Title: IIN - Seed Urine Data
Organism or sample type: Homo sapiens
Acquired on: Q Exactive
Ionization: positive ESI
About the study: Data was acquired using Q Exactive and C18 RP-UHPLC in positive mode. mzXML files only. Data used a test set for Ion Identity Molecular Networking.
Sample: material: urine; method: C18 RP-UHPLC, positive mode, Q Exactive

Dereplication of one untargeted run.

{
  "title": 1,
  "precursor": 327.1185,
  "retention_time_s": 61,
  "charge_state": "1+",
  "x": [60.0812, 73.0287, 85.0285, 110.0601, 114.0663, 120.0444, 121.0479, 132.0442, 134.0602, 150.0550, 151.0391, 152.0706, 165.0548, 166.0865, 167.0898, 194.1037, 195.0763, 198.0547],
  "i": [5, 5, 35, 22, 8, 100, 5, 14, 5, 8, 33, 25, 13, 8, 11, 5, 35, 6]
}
C14H19N2O7+; most likely C14H18N2O7 as [M+H]+. No structure assigned.
Fragment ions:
- 198.0547 = C12H8NO2+
- 195.0763 = C9H11N2O3+
- 166.0865 = C9H12NO2+
- 165.0548 = C9H9O3+
- 152.0706 = C8H10NO2+
- 151.0391 = C8H7O3+
- 150.0550 = C8H8NO2+
- 134.0602 = C8H8NO+
- 132.0442 = C8H6NO+
- 120.0444 = C7H6NO+
- 110.0601 = C6H8NO+
- 85.0285 = C4H5O2+
- 73.0287 = C3H5O2+
- 60.0812 = C3H10N+

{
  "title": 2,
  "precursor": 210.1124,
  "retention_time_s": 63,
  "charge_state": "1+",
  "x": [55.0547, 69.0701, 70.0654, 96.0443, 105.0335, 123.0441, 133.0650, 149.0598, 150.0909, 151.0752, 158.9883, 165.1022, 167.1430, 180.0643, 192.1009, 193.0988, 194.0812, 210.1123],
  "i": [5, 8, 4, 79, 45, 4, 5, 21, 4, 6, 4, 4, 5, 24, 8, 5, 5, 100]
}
Composition C11H16NO3+; not identified further. May be an in-source fragment.
Fragment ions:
- 210.1123 = C11H16NO3+ (precursor)
- 194.0812 = C10H12NO3+ (loss of CH4)
- 151.0752 = C9H11O2+ (loss of C2H5NO)
- 150.0909 = C9H12NO+ (loss of C2H4O2)
- 149.0598 = C9H9O2+ (loss of C2H7NO)
- 133.0650 = C9H9O+ (loss of C2H7NO2)
- 123.0441 = C7H7O2+ (loss of C4H9NO)
- 105.0335 = C7H5O+
- 96.0443 = C5H6NO+
- 70.0654 = C4H8N+
- 69.0701 = C5H9+
- 55.0547 = C4H7+

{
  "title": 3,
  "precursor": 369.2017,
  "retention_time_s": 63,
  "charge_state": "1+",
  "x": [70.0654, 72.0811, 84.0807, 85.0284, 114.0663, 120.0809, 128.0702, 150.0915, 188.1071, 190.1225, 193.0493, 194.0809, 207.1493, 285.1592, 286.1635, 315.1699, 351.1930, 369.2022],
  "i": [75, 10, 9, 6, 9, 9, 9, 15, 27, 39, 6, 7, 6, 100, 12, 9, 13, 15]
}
C18H29N2O6+; most likely C18H28N2O6 as [M+H]+. No structure assigned.
Possible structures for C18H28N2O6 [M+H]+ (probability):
- O=C(Cc1ccccc1)NCCCCNCC(=O)C(O)C(O)C(O)CO (in silico) (19%)
- something else (81%)
Fragment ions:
- 369.2022 = C18H29N2O6+ (precursor)
- 315.1699 = C18H23N2O3+ (loss of 3 H2O)
- 285.1592 = C17H21N2O2+ (loss of CH8O4)
- 207.1493 = C12H19N2O+
- 194.0809 = C10H12NO3+
- 193.0493 = C10H9O4+
- 190.1225 = C12H16NO+
- 188.1071 = C12H14NO+
- 150.0915 = C9H12NO+
- 128.0702 = C6H10NO2+
- 120.0809 = C8H10N+
- 85.0284 = C4H5O2+
- 84.0807 = C5H10N+
- 72.0811 = C4H10N+
- 70.0654 = C4H8N+

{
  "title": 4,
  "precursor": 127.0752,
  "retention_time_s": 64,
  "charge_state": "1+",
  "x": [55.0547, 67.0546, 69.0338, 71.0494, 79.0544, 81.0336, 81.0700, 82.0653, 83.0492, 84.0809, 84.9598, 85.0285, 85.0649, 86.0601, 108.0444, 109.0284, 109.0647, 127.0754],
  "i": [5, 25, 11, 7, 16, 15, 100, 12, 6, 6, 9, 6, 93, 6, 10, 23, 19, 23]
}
Composition C7H11O2+; not identified further.
Fragment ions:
- 127.0754 = C7H11O2+ (precursor)
- 109.0647 = C7H9O+ (loss of H2O)
- 85.0649 = C5H9O+ (loss of C2H2O)
- 85.0285 = C4H5O2+ (loss of C3H6)
- 83.0492 = C5H7O+ (loss of C2H4O)
- 81.0700 = C6H9+ (loss of CH2O2)
- 81.0336 = C5H5O+ (loss of C2H6O)
- 79.0544 = C6H7+ (loss of CH4O2)
- 71.0494 = C4H7O+ (loss of C3H4O)
- 69.0338 = C4H5O+ (loss of C3H6O)
- 67.0546 = C5H7+ (loss of C2H4O2)
- 55.0547 = C4H7+ (loss of C3H4O2)

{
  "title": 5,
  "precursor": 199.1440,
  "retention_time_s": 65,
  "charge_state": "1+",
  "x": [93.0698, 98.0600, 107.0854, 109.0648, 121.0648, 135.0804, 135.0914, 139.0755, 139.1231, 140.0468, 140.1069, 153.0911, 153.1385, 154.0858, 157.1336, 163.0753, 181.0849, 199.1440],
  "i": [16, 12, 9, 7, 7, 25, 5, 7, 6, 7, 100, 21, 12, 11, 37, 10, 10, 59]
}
Composition C10H19N2O2+; not identified further.
Fragment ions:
- 199.1440 = C10H19N2O2+ (precursor)
- 157.1336 = C8H17N2O+ (loss of C2H2O)
- 154.0858 = C8H12NO2+ (loss of C2H7N)
- 153.1385 = C9H17N2+ (loss of CH2O2)
- 153.0911 = C9H13O2+ (loss of CH6N2)
- 140.1069 = C8H14NO+ (loss of C2H5NO)
- 139.1231 = C8H15N2+ (loss of C2H4O2)
- 139.0755 = C8H11O2+ (loss of C2H8N2)
- 135.0914 = C8H11N2+ (loss of C2H8O2)
- 135.0804 = C9H11O+ (loss of CH8N2O)
- 121.0648 = C8H9O+ (loss of C2H10N2O)
- 109.0648 = C7H9O+ (loss of C3H10N2O)
- 107.0854 = C8H11+ (loss of C2H8N2O2)
- 98.0600 = C5H8NO+
- 93.0698 = C7H9+

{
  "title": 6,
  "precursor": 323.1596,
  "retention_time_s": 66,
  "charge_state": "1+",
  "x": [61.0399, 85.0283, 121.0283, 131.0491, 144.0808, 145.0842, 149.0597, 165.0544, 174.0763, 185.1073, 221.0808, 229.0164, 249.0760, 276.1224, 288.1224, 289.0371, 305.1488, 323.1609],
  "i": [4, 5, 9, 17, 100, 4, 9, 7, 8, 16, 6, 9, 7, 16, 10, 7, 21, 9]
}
C16H23N2O5+; most likely C16H22N2O5 as [M+H]+. No structure assigned.
Fragment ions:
- 323.1609 = C16H23N2O5+ (precursor)
- 305.1488 = C16H21N2O4+ (loss of H2O)
- 288.1224 = C16H18NO4+ (loss of H2O + NH3)
- 276.1224 = C15H18NO4+ (loss of CH5NO)
- 249.0760 = C13H13O5+ (loss of C3H10N2)
- 221.0808 = C12H13O4+
- 185.1073 = C12H13N2+
- 174.0763 = C7H12NO4+
- 165.0544 = C9H9O3+
- 149.0597 = C9H9O2+
- 144.0808 = C10H10N+
- 131.0491 = C9H7O+
- 121.0283 = C7H5O2+
- 85.0283 = C4H5O2+

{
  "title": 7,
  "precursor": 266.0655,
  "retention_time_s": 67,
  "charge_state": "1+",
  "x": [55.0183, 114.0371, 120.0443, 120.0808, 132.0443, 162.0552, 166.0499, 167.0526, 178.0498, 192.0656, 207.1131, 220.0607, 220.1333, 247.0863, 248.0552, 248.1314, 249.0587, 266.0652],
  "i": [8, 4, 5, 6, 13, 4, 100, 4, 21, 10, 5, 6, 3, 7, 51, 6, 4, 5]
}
C12H12NO6+; most likely C12H11NO6 as [M+H]+. No structure assigned.
Fragment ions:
- 266.0652 = C12H12NO6+ (precursor)
- 248.0552 = C12H10NO5+ (loss of H2O)
- 220.0607 = C11H10NO4+ (loss of CH2O2)
- 192.0656 = C10H10NO3+ (loss of C2H2O3)
- 178.0498 = C9H8NO3+ (loss of C3H4O3)
- 166.0499 = C8H8NO3+
- 162.0552 = C9H8NO2+
- 132.0443 = C8H6NO+
- 120.0808 = C8H10N+
- 120.0443 = C7H6NO+
- 55.0183 = C3H3O+

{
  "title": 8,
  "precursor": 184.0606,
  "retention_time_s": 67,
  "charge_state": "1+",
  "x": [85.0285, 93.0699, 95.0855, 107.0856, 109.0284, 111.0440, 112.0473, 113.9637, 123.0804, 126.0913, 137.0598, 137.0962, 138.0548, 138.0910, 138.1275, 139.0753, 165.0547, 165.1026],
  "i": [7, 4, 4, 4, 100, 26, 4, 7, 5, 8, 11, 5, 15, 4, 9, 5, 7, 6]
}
C8H10NO4+; most likely C8H9NO4 as [M+H]+. No structure assigned. Likely class: Carboxylic acids and derivatives.
Fragment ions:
- 138.0548 = C7H8NO2+ (loss of CH2O2)
- 111.0440 = C6H7O2+ (loss of C2H3NO2)
- 109.0284 = C6H5O2+ (loss of C2H5NO2)
- 93.0699 = C7H9+ (loss of CHNO4)
- 85.0285 = C4H5O2+ (loss of C4H5NO2)

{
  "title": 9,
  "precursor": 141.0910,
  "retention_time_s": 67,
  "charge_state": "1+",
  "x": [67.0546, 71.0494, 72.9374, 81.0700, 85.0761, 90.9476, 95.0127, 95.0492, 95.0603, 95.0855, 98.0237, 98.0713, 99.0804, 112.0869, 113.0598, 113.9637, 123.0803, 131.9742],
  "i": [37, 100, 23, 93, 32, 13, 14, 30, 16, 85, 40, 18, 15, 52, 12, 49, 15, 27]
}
Composition C8H13O2+; not identified further.
Fragment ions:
- 123.0803 = C8H11O+ (loss of H2O)
- 113.0598 = C6H9O2+ (loss of C2H4)
- 99.0804 = C6H11O+ (loss of C2H2O)
- 95.0855 = C7H11+ (loss of CH2O2)
- 95.0492 = C6H7O+ (loss of C2H6O)
- 81.0700 = C6H9+ (loss of C2H4O2)
- 71.0494 = C4H7O+ (loss of C4H6O)
- 67.0546 = C5H7+ (loss of C3H6O2)

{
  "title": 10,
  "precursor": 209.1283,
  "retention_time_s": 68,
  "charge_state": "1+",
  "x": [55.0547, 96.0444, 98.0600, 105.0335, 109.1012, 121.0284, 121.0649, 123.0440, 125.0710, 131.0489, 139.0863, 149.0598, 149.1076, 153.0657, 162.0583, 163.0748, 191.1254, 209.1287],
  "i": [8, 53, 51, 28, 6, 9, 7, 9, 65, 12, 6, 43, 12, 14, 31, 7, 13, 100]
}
Composition C11H17N2O2+; not identified further.
Fragment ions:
- 209.1287 = C11H17N2O2+ (precursor)
- 163.0748 = C10H11O2+ (loss of CH6N2)
- 153.0657 = C7H9N2O2+ (loss of C4H8)
- 149.1076 = C9H13N2+ (loss of C2H4O2)
- 149.0598 = C9H9O2+ (loss of C2H8N2)
- 139.0863 = C7H11N2O+ (loss of C4H6O)
- 131.0489 = C9H7O+ (loss of C2H10N2O)
- 125.0710 = C6H9N2O+ (loss of C5H8O)
- 123.0440 = C7H7O2+ (loss of C4H10N2)
- 121.0649 = C8H9O+ (loss of C3H8N2O)
- 121.0284 = C7H5O2+ (loss of C4H12N2)
- 109.1012 = C8H13+
- 105.0335 = C7H5O+
- 98.0600 = C5H8NO+
- 96.0444 = C5H6NO+
- 55.0547 = C4H7+

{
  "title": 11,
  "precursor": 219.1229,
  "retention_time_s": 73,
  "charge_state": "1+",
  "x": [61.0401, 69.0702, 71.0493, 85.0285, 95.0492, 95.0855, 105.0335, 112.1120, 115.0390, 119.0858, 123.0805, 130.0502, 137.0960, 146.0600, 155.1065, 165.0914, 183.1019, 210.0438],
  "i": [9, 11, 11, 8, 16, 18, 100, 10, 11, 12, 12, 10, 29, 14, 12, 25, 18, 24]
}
C10H19O5+; most likely C10H18O5 as [M+H]+. No structure assigned.
Fragment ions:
- 183.1019 = C10H15O3+ (loss of 2 H2O)
- 165.0914 = C10H13O2+ (loss of 3 H2O)
- 155.1065 = C9H15O2+ (loss of CH2O2 + H2O)
- 137.0960 = C9H13O+ (loss of CH6O4)
- 123.0805 = C8H11O+ (loss of C2H8O4)
- 119.0858 = C9H11+
- 115.0390 = C5H7O3+
- 105.0335 = C7H5O+
- 95.0855 = C7H11+
- 95.0492 = C6H7O+
- 85.0285 = C4H5O2+
- 71.0493 = C4H7O+
- 69.0702 = C5H9+

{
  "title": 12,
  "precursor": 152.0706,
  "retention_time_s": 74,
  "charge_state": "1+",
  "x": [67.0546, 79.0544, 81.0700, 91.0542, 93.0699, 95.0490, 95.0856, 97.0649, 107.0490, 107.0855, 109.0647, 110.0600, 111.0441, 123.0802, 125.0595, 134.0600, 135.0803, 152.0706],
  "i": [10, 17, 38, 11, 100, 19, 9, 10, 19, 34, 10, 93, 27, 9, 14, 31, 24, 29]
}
Composition C8H10NO2+; not identified further.
Fragment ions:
- 152.0706 = C8H10NO2+ (precursor)
- 134.0600 = C8H8NO+ (loss of H2O)
- 125.0595 = C7H9O2+ (loss of HCN)
- 111.0441 = C6H7O2+ (loss of C2H3N)
- 110.0600 = C6H8NO+ (loss of C2H2O)
- 109.0647 = C7H9O+ (loss of HNCO)
- 107.0490 = C7H7O+ (loss of CH3NO)
- 97.0649 = C6H9O+ (loss of C2HNO)
- 95.0490 = C6H7O+ (loss of C2H3NO)
- 93.0699 = C7H9+ (loss of CHNO2)
- 91.0542 = C7H7+ (loss of CH3NO2)
- 81.0700 = C6H9+ (loss of C2HNO2)
- 79.0544 = C6H7+ (loss of C2H3NO2)
- 67.0546 = C5H7+ (loss of C3H3NO2)
